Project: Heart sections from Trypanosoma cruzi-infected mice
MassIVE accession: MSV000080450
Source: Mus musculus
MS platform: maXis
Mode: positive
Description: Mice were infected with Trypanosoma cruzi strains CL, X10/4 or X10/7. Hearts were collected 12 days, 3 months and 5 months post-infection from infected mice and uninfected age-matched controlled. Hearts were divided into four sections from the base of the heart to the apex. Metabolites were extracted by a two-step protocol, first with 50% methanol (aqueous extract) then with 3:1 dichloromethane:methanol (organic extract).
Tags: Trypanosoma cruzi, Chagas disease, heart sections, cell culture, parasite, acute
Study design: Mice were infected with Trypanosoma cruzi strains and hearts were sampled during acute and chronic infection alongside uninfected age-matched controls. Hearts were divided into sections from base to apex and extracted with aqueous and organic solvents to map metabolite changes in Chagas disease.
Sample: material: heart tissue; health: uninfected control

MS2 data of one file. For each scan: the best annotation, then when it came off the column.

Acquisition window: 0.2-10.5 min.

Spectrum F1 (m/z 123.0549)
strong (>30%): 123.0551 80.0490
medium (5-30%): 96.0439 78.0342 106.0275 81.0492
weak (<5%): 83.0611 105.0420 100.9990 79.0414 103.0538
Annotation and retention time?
Best structure, with high confidence: Nicotinamide, NC(=O)c1cccnc1 (C6H6N2O, [M+H]+). Class: Pyridines and derivatives. (p = 0.90). It comes off at 10.1 min.
Structure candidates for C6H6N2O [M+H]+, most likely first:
90% Nicotinamide, NC(=O)c1cccnc1
10% other

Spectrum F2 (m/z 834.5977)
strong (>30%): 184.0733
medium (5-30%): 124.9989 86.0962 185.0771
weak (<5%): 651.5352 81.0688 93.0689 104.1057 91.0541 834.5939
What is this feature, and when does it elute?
[M+H]+ of PC 40:6, C48H84NO8P (rule-based lipid annotation). It comes off at 9.0 min.

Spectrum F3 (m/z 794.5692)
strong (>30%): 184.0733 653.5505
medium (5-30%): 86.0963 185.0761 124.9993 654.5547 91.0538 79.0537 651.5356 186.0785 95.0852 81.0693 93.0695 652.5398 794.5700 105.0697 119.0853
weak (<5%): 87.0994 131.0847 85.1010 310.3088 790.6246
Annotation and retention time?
Composition C45H81NO8P+; not identified further. Class: Glycerophospholipids. (p = 0.99). It comes off at 8.7 min.

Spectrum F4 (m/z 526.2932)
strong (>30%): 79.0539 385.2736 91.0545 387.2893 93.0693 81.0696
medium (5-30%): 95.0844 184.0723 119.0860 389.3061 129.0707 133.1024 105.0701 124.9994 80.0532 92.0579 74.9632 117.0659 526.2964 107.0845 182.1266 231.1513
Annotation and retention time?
Composition C27H45NO7P+; not identified further. Class: Glycerophospholipids. (p = 0.99). It comes off at 8.7 min.

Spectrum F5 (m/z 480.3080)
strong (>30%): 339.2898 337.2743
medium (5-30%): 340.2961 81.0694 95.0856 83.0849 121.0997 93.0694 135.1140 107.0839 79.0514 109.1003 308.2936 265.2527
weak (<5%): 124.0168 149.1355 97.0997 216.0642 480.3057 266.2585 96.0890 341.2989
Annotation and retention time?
Lipid: LPE 18:1 (C23H46NO7P, [M+H]+). It comes off at 8.8 min.

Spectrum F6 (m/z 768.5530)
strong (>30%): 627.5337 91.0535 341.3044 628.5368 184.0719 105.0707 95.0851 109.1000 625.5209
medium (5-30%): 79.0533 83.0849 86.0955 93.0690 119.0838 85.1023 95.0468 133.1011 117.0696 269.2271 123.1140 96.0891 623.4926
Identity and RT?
Composition C43H79NO8P+; not identified further. (p = 0.99). It comes off at 9.1 min.

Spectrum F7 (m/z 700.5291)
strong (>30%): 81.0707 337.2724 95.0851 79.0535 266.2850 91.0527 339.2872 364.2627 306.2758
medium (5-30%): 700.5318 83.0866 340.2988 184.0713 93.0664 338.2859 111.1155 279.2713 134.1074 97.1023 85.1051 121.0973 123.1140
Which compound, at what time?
Composition C39H75NO7P+; not identified further. Class: Glycerophospholipids. (p = 0.98). It comes off at 8.5 min.

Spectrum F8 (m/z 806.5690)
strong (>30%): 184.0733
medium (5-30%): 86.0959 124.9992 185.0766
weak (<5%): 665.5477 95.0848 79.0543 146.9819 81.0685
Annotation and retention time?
[M+H]+ of PC 38:6, C46H80NO8P. (p = 0.96). It comes off at 8.7 min.

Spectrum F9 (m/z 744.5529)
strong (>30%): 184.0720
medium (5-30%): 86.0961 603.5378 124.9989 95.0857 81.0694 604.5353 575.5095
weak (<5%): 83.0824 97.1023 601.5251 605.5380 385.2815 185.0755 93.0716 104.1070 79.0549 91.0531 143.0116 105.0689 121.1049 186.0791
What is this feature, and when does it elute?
Composition C41H79NO8P+; not identified further. Class: Glycerophospholipids. (p = 0.99). It comes off at 9.0 min.

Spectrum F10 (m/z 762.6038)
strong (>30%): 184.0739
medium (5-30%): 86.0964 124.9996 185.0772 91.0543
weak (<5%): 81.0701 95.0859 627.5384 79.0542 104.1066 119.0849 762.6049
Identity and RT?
Lipid: PC 34:0 (C42H84NO8P, [M+H]+). Sum composition; the individual chains are not resolved. It comes off at 8.3 min.

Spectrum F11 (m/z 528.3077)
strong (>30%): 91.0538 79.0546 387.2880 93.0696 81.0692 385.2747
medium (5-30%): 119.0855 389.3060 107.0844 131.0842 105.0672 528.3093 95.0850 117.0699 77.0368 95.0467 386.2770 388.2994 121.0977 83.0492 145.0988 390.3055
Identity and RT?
Fragments are those of a lysophosphatidylethanolamine. Mass fits LPE 22:5, C27H46NO7P, as [M+H]+. It comes off at 8.7 min.
